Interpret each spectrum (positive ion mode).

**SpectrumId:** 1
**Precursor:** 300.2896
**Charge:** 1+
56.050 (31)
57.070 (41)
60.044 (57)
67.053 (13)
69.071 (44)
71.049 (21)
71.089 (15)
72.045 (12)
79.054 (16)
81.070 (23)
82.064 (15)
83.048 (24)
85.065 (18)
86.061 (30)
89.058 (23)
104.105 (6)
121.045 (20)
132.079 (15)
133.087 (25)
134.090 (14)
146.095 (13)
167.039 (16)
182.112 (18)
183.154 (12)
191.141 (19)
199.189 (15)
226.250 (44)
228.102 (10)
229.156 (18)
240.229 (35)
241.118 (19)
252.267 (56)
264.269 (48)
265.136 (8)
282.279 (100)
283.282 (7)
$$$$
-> Composition C18H38NO2+; not identified further. Elutes at 1.0 min.
Peak assignments: 282.279: C18H36NO+ loss of H2O; 264.269: C18H34N+ loss of 2 H2O; 252.267: C17H34N+ loss of CH4O2; 86.061: C4H8NO+; 85.065: C5H9O+; 81.070: C6H9+; 79.054: C6H7+; 72.045: C3H6NO+; 71.049: C4H7O+; 60.044: C2H6NO+; 57.070: C4H9+; 56.050: C3H6N+

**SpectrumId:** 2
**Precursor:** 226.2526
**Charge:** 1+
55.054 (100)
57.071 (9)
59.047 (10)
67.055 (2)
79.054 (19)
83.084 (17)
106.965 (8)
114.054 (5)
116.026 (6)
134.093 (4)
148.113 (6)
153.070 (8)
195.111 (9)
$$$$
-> Composition C15H32N+; not identified further. Elutes at 1.1 min.
Peak assignments: 55.054: C4H7+ loss of C11H25N

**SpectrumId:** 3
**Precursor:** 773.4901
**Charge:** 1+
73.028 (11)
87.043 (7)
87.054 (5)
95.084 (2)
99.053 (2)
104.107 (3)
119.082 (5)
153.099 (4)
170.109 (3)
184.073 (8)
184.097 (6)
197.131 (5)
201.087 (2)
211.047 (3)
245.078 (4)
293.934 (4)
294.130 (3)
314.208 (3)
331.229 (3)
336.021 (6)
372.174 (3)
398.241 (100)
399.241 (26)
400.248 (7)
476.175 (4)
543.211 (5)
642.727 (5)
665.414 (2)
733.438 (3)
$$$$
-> No confident match or formula. Elutes at 1.1 min.

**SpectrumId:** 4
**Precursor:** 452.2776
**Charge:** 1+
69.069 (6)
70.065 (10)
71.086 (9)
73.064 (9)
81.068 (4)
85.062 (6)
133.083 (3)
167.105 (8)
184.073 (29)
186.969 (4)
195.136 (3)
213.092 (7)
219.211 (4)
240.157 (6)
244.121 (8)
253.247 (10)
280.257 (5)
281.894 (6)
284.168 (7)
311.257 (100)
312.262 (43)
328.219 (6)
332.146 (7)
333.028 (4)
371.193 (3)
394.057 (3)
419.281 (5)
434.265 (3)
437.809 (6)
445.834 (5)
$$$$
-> Composition C21H43NO7P+; not identified further. Class: Glycerophospholipids. Elutes at 1.2 min.
Peak assignments: 311.257: C19H35O3+ loss of C2H8NO4P; 219.211: C16H27+; 213.092: C14H13O2+; 73.064: C4H9O+; 71.086: C5H11+; 70.065: C4H8N+; 69.069: C5H9+

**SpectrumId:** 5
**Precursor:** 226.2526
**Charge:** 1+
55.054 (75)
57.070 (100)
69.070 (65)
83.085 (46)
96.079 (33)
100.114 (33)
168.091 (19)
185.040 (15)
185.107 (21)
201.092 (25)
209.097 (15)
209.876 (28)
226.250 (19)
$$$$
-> Composition C15H32N+; not identified further. Elutes at 1.2 min.
Peak assignments: 83.085: C6H11+ loss of C9H21N; 69.070: C5H9+ loss of C10H23N; 57.070: C4H9+ loss of C11H23N; 55.054: C4H7+ loss of C11H25N

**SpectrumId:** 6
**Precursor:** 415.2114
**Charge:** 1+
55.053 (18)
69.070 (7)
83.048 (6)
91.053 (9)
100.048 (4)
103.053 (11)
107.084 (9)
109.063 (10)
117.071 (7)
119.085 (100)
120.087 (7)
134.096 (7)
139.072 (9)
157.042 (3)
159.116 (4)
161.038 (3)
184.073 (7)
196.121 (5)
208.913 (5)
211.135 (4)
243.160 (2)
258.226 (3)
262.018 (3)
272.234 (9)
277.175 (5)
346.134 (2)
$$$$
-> Composition C24H31O6+; not identified further. Elutes at 1.3 min.
Structure candidates, most likely first: Schizandrin, COc1cc2c(c(OC)c1OC)-c1c(cc(OC)c(OC)c1OC)CC(C)(O)C(C)C2 as [M+H-H2O]+ (0.24); Dimethyldibenzylidene sorbitol, Cc1ccc(C2OC3COC(c4ccc(C)c(C)c4)OC3C(C(O)CO)O2)cc1C as [M+H]+ (0.07); CCc1ccc(C2OC3COC(c4ccc(CC)cc4)OC3C(C(O)CO)O2)cc1 as [M+H]+ (0.04); not listed (0.65)
Peak assignments: 119.085: C9H11+; 117.071: C9H9+; 69.070: C5H9+; 55.053: C4H7+

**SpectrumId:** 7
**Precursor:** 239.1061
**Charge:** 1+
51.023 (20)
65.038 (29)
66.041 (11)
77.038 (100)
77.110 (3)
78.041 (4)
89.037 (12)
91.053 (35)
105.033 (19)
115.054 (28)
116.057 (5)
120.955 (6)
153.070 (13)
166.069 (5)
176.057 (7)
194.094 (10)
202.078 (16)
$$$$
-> Best ion formula, uncertain: C16H15O2+. Elutes at 1.4 min.
Peak assignments: 202.078: C16H10+•; 153.070: C12H9+ loss of C4H6O2; 115.054: C9H7+ loss of C7H8O2; 105.033: C7H5O+ loss of C9H10O; 91.053: C7H7+ loss of C9H8O2; 77.038: C6H5+ loss of C10H10O2; 65.038: C5H5+ loss of C11H10O2; 51.023: C4H3+ loss of C12H12O2

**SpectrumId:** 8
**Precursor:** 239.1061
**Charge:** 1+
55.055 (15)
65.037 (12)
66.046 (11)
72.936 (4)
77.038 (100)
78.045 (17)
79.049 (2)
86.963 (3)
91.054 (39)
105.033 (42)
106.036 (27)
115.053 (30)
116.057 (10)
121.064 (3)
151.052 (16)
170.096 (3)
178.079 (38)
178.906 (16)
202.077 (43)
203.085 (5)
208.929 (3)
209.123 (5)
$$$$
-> Ion C16H15O2+, likely [M+H]+ of C16H14O2; structure open. Elutes at 1.4 min.
Structure candidates for C16H14O2 [M+H]+, most likely first: Cinnamyl benzoate, O=C(OCC=Cc1ccccc1)c1ccccc1 (0.14); 1,2-Dibenzoylethane, O=C(CCC(=O)c1ccccc1)c1ccccc1 (0.06); 2,2-diphenylcyclopropane-1-carboxylic acid, O=C(O)C1CC1(c1ccccc1)c1ccccc1 (0.04); O=C(CC1(O)Cc2ccccc21)c1ccccc1 (0.03); not listed (0.73)
Peak assignments: 203.085: C16H11+ loss of 2 H2O; 202.077: C16H10+•; 178.079: C14H10+•; 105.033: C7H5O+ loss of C9H10O; 91.054: C7H7+ loss of C9H8O2; 77.038: C6H5+ loss of C10H10O2; 55.055: C4H7+ loss of C12H8O2

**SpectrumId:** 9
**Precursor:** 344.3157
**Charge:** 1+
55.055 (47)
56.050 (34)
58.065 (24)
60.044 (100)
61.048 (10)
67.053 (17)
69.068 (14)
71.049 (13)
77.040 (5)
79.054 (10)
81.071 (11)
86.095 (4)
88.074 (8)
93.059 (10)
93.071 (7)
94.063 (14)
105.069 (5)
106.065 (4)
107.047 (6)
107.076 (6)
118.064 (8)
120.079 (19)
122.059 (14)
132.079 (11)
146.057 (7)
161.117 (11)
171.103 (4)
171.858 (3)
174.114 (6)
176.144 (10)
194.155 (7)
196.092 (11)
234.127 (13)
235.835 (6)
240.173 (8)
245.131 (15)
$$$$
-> Composition C20H42NO3+; not identified further. Elutes at 1.4 min.
Peak assignments: 161.117: C8H17O3+ loss of C12H25N; 105.069: C8H9+; 81.071: C6H9+; 79.054: C6H7+; 71.049: C4H7O+; 60.044: C2H6NO+; 58.065: C3H8N+; 56.050: C3H6N+; 55.055: C4H7+

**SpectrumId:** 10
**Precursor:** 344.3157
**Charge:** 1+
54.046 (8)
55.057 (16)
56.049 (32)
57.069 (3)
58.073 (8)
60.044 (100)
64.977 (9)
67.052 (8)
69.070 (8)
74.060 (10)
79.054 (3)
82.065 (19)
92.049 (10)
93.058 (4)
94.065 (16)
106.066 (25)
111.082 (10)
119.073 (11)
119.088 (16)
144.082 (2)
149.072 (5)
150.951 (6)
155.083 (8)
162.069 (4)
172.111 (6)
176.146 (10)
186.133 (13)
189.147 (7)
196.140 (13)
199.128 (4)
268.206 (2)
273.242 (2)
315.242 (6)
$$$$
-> Composition C20H42NO3+; not identified further. Elutes at 1.4 min.
Peak assignments: 106.066: C7H8N+; 94.065: C6H8N+; 92.049: C6H6N+; 82.065: C5H8N+; 74.060: C3H8NO+; 69.070: C5H9+; 60.044: C2H6NO+; 56.049: C3H6N+

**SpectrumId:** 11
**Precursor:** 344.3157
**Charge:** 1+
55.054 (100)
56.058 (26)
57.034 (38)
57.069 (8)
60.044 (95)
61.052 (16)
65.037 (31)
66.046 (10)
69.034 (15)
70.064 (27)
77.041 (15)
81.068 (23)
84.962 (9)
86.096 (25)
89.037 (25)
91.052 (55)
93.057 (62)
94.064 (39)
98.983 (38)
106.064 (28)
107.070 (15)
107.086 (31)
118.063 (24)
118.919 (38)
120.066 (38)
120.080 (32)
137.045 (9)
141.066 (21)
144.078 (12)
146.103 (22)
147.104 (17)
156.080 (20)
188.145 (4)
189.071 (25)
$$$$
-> Composition C20H42NO3+; not identified further. Elutes at 1.4 min.
Peak assignments: 120.080: C8H10N+; 120.066: C4H10NO3+; 107.086: C8H11+; 107.070: C4H11O3+; 93.057: C6H7N+•; 86.096: C5H12N+; 70.064: C4H8N+; 69.034: C4H5O+; 60.044: C2H6NO+; 57.069: C4H9+; 57.034: C3H5O+; 55.054: C4H7+

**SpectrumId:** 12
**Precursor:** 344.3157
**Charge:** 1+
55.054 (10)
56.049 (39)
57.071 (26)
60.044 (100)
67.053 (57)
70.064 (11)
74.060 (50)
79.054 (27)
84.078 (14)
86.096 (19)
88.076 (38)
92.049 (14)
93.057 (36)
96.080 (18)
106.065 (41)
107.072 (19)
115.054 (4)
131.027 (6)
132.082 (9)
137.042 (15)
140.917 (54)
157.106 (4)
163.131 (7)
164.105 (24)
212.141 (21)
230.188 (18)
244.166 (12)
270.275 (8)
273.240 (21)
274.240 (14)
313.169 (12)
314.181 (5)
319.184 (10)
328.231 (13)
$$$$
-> Composition C20H42NO3+; not identified further. Elutes at 1.5 min.
Peak assignments: 107.072: C7H9N+•; 106.065: C7H8N+; 96.080: C6H10N+; 93.057: C6H7N+•; 92.049: C6H6N+; 88.076: C4H10NO+; 86.096: C5H12N+; 79.054: C6H7+; 74.060: C3H8NO+; 70.064: C4H8N+; 67.053: C5H7+; 60.044: C2H6NO+; 56.049: C3H6N+; 55.054: C4H7+

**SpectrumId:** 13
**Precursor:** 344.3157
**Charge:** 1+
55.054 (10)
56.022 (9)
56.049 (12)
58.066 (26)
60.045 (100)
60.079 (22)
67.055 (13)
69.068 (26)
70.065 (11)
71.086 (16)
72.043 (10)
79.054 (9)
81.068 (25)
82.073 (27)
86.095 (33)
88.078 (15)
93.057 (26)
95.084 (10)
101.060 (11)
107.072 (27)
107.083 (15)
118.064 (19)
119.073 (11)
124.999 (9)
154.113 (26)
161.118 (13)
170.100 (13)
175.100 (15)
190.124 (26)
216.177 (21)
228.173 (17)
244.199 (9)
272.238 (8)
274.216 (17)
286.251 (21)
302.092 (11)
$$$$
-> Composition C20H42NO3+; not identified further. Elutes at 1.5 min.
Peak assignments: 161.118: C8H17O3+ loss of C12H25N; 107.072: C7H9N+•; 101.060: C5H9O2+; 93.057: C6H7N+•; 86.095: C5H12N+; 79.054: C6H7+; 71.086: C5H11+; 70.065: C4H8N+; 67.055: C5H7+; 60.045: C2H6NO+; 58.066: C3H8N+; 56.049: C3H6N+; 55.054: C4H7+

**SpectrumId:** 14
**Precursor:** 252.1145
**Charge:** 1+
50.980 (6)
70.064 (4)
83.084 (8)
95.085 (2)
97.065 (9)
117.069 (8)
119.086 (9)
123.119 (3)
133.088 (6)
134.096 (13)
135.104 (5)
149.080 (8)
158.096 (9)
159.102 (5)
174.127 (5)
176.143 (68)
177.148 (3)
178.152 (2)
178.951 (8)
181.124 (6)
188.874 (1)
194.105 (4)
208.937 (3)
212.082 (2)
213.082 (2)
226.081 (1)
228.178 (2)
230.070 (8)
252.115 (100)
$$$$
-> Composition C14H19ClNO+; not identified further. Possibly formed in the source. Elutes at 1.6 min.
Peak assignments: 252.115: C14H19ClNO+ (precursor); 176.143: C12H18N+ loss of C2HClO; 158.096: C11H12N+ loss of C3H7ClO; 134.096: C9H12N+ loss of C5H7ClO; 119.086: C9H11+ loss of C5H8ClNO; 117.069: C9H9+ loss of C5H10ClNO; 97.065: C6H9O+ loss of C8H10ClN; 70.064: C4H8N+ loss of C10H11ClO

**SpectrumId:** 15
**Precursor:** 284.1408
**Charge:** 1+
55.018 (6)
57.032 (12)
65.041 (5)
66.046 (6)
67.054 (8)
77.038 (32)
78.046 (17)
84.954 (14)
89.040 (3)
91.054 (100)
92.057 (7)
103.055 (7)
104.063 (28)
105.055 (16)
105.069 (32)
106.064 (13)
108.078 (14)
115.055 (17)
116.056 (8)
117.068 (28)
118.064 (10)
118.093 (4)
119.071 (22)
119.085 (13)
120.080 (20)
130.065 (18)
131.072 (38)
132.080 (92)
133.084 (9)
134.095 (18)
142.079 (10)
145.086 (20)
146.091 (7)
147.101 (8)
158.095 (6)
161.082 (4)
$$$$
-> Formula C15H22ClNO2, ion [M+H]+. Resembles Metolachlor (CC(COC)N(C(=O)CCl)c1c(C)cccc1CC) but not peak for peak; possibly an isomer. Class: Benzene and substituted derivatives. Elutes at 1.6 min.
Peak assignments: 132.080: C9H10N+ loss of C6H13ClO2; 131.072: C9H9N+•; 130.065: C9H8N+ loss of C6H15ClO2; 120.080: C8H10N+ loss of C7H13ClO2; 115.055: C9H7+ loss of C6H16ClNO2; 106.064: C7H8N+ loss of C8H15ClO2; 105.069: C8H9+ loss of C7H14ClNO2; 103.055: C8H7+ loss of C7H16ClNO2; 91.054: C7H7+ loss of C8H16ClNO2; 78.046: C6H6+•; 77.038: C6H5+

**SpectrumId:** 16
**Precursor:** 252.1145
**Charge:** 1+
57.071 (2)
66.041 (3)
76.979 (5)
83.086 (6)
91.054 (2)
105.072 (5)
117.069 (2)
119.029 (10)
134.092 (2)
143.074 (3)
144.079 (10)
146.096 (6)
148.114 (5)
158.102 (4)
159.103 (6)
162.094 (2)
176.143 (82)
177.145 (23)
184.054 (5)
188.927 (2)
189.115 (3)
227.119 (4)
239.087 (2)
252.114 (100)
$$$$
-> Composition C14H19ClNO+; not identified further. Possibly formed in the source. Elutes at 1.6 min.
Peak assignments: 252.114: C14H19ClNO+ (precursor); 176.143: C12H18N+ loss of C2HClO; 146.096: C10H12N+ loss of C4H7ClO; 83.086: C6H11+ loss of C8H8ClNO; 76.979: C2H2ClO+ loss of C12H17N

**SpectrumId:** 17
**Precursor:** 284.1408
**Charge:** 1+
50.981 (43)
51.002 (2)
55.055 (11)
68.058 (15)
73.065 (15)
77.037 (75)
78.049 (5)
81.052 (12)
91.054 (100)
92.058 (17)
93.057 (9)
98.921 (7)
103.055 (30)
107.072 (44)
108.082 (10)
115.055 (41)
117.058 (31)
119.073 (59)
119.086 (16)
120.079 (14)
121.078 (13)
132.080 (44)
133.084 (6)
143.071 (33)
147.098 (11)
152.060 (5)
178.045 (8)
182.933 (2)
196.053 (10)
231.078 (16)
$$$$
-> Best structure, with high confidence: Metolachlor, CCc1cccc(C)c1N(C(=O)CCl)C(C)COC (C15H22ClNO2, [M+H]+). Class: Benzene and substituted derivatives. Elutes at 1.7 min.
Structure candidates for C15H22ClNO2 [M+H]+, most likely first: Metolachlor, CCc1cccc(C)c1N(C(=O)CCl)C(C)COC (1.00); not listed (0.00)
Peak assignments: 196.053: C10H11ClNO+ loss of C5H12O; 119.086: C9H11+ loss of C6H12ClNO2; 119.073: C8H9N+•; 117.058: C8H7N+•; 115.055: C9H7+ loss of C6H16ClNO2; 107.072: C7H9N+•; 103.055: C8H7+ loss of C7H16ClNO2; 91.054: C7H7+ benzyl/tropylium; 73.065: C4H9O+; 55.055: C4H7+

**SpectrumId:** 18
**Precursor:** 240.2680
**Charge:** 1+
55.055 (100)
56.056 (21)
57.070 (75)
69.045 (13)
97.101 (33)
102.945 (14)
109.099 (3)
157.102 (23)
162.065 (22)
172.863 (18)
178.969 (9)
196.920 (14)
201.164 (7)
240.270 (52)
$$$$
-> Composition C16H34N+; not identified further. Elutes at 1.7 min.
Peak assignments: 240.270: C16H34N+ (precursor); 97.101: C7H13+ loss of C9H21N; 57.070: C4H9+ loss of C12H25N; 55.055: C4H7+ loss of C12H27N

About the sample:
Organism or sample type: Tunicata
Acquired on: 6545 Q-TOF LC/MS
Preparation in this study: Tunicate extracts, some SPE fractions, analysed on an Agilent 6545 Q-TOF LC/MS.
Method: Agilent 6545 Q-TOF LC/MS
Material: tunicate
Data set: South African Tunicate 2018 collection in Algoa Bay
